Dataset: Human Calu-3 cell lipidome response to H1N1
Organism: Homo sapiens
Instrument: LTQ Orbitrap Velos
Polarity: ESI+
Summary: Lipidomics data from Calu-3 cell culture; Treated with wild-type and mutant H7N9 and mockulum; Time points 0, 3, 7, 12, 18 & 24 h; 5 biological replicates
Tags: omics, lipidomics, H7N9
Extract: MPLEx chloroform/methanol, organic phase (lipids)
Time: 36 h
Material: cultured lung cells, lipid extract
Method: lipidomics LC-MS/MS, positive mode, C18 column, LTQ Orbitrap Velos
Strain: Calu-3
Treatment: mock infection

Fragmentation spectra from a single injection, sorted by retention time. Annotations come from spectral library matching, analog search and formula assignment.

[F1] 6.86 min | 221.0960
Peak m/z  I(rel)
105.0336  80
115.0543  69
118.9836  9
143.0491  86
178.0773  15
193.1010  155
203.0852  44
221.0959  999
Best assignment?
Ion formula C16H13O+; adduct and structure open.

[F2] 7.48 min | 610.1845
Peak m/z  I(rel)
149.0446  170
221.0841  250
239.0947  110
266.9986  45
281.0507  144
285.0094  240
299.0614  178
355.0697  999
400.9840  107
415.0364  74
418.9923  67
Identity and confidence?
Not annotated.

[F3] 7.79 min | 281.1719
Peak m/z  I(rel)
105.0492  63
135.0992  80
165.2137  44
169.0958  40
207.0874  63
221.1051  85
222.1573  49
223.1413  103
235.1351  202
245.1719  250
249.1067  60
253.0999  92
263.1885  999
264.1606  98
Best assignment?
Unassigned.

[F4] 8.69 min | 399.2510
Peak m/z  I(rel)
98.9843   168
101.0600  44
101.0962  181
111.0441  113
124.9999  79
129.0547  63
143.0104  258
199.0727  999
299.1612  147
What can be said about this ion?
Tentative: Tri(butoxyethyl)phosphate (C18H39O7P, [M+H]+), O=P(OCCOCCCC)(OCCOCCCC)OCCOCCCC, or a close isomer.

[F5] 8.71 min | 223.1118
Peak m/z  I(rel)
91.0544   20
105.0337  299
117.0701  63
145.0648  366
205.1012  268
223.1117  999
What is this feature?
Ion C16H15O+, likely [M+H]+ of C16H14O; structure open.
Ranked candidates for C16H14O [M+H]+: Dypnone, CC(=CC(=O)c1ccccc1)c1ccccc1, p=0.27; 2-methyl-1,3-diphenylprop-2-en-1-one, CC(=Cc1ccccc1)C(=O)c1ccccc1, p=0.04; none of these, p=0.69

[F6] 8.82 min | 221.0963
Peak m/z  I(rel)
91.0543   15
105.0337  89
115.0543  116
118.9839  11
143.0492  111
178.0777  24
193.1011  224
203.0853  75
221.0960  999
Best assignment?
Ion formula C16H13O+; adduct and structure open.

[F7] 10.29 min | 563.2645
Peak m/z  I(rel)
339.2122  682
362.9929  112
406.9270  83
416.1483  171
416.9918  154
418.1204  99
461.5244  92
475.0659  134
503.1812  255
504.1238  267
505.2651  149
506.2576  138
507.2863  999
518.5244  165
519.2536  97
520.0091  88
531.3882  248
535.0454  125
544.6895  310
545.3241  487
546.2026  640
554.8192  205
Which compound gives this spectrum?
Unknown.

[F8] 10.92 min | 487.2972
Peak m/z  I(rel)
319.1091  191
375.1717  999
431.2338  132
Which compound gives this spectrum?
Ion C29H44O4P+, likely [M+H]+ of C29H43O4P; structure open. Likely class: Organic phosphoric acids and derivatives.
Ranked candidates for C29H43O4P [M+H]+: CC(C)(C)c1cc2c(c(C(C)(C)C)c1)OP(=O)(O)Oc1c(cc(C(C)(C)C)cc1C(C)(C)C)C2, p=0.48; CC(C)(C)c1ccc2c(C(C)(C)C)c1Cc1c(C(C)(C)C)ccc(c1C(C)(C)C)OP(=O)(O)O2, p=0.04; COP1(=O)Oc2c(cc(C(C)(C)C)cc2C(C)(C)C)-c2cc(C(C)(C)C)cc(C(C)(C)C)c2O1, p=0.04; CC(C)(C)c1cc2c(c(C(C)(C)C)c1)Cc1c(cc(C(C)(C)C)cc1C(C)(C)C)OP(=O)(O)O2, p=0.04; none of these, p=0.40

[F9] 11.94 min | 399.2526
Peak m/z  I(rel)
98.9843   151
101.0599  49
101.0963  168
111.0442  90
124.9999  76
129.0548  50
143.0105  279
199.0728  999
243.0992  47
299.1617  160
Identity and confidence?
Tentative: Tri(butoxyethyl)phosphate (C18H39O7P, [M+H]+), CCCCOCCOP(=O)(OCCOCCCC)OCCOCCCC, or a close isomer. Belongs to Organic phosphoric acids and derivatives.

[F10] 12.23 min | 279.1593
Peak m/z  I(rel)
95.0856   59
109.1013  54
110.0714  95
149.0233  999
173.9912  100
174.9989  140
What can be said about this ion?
Ion C16H23O4+, likely [M+H]+ of C16H22O4; structure open. Likely class: Benzene and substituted derivatives.
Ranked candidates for C16H22O4 [M+H]+: Dibutyl phthalate, CCCCOC(=O)c1ccccc1C(=O)OCCCC, p=0.09; Diisobutyl phthalate, CC(C)COC(=O)c1ccccc1C(=O)OCC(C)C, p=0.05; Octyl hydrogen phthalate, CCCCCCCCOC(=O)c1ccccc1C(=O)O, p=0.04; none of these, p=0.82

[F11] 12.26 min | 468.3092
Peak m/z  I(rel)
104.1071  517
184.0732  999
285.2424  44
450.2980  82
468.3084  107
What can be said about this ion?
lysophosphatidylcholine; LPC 14:0; C22H46NO7P; [M+H]+. The spectrum gives chain length, not branching or attachment site.

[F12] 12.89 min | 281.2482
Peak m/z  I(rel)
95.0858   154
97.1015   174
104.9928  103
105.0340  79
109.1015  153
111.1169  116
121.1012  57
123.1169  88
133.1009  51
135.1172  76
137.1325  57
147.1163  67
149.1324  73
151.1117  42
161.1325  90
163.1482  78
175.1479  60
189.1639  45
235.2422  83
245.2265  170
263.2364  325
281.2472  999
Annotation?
Ion formula C18H33O2+; adduct and structure open.

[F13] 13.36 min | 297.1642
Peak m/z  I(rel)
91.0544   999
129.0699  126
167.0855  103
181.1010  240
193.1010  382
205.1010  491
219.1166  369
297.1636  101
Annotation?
Ion formula C23H21+; adduct and structure open.

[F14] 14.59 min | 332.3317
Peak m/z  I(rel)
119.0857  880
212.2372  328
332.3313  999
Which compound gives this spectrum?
Ion formula C23H42N+; adduct and structure open. Likely class: Benzene and substituted derivatives.

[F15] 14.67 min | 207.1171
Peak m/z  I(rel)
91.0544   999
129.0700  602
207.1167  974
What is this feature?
Ion formula C16H15+; adduct and structure open.

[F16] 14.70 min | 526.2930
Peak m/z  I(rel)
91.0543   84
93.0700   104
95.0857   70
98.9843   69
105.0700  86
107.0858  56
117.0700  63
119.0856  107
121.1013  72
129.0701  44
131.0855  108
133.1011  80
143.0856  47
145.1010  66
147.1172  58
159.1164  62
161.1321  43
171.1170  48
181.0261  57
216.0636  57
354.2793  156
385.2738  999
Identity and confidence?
[M+H]+ of LPE 22:6, C27H44NO7P (rule-based lipid annotation).

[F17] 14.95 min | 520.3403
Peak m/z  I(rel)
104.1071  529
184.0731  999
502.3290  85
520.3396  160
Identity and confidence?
[M+H]+ of LPC 18:2, C26H50NO7P (rule-based lipid annotation).

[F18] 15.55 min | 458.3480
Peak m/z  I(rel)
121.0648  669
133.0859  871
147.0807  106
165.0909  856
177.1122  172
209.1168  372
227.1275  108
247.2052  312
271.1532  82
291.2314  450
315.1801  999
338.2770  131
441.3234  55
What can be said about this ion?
Ion C25H48NO6+, likely [M+NH4]+ of C25H44O6; structure open.
Ranked candidates for C25H44O6 [M+NH4]+: CCCCCCC(C)(C)c1ccc(OCCOCCOCCOCCOCCO)cc1, p=0.43; CCCCCCCCCc1ccc(OCCOCCOCCOCCOCCO)cc1, p=0.11; CCCCCC(C)(CC)c1ccc(OCCOCCOCCOCCOCCO)cc1, p=0.04; CCC(C)CCC(CC)c1ccc(OCCOCCOCCOCCOCCO)cc1, p=0.04; none of these, p=0.38

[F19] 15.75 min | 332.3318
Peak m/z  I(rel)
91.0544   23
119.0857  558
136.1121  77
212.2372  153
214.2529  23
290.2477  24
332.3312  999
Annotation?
Ion formula C23H42N+; adduct and structure open. Likely class: Benzene and substituted derivatives.

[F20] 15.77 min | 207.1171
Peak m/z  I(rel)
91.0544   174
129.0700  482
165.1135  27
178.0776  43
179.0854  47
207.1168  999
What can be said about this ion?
Ion formula C16H15+; adduct and structure open.

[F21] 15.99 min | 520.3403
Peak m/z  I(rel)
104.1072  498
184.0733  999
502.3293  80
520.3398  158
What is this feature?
Fragments are those of a lysophosphatidylcholine. Mass fits LPC 18:2, C26H50NO7P, as [M+H]+.

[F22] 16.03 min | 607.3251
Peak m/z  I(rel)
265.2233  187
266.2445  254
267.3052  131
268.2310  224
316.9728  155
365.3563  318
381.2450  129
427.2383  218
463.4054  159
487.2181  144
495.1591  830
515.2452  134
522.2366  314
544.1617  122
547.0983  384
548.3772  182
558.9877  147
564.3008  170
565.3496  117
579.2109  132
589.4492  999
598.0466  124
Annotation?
Unassigned.

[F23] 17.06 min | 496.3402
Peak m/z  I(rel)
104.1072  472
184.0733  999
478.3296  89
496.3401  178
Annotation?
LPC 16:0, C24H50NO7P, [M+H]+; lysophosphatidylcholine by its class-specific fragments.

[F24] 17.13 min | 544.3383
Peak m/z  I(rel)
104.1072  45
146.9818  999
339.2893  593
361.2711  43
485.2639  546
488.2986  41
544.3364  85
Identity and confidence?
Ion C26H52NNaO7P+, likely [M+Na]+ of C26H52NO7P; structure open.

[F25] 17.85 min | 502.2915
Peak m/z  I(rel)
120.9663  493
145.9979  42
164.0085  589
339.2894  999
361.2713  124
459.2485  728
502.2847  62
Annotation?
Level 3: C23H46NO7P | [M+Na]+ | LPE 18:1 or isomer. Belongs to lysophosphatidylethanolamine.
